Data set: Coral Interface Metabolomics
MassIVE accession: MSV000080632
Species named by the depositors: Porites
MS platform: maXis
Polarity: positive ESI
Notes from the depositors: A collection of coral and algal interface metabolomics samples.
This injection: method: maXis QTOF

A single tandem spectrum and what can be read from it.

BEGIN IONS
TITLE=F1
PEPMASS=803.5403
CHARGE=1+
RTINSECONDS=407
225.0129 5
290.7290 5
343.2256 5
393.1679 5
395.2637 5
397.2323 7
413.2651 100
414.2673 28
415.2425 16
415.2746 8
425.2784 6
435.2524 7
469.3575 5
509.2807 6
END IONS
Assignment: Main product ions: 415.2425 C32H31+, 413.2651 C24H38NaO4+, 395.2637 C19H39O8+. The ion is C48H76NaO8+. Confidence 0.95.
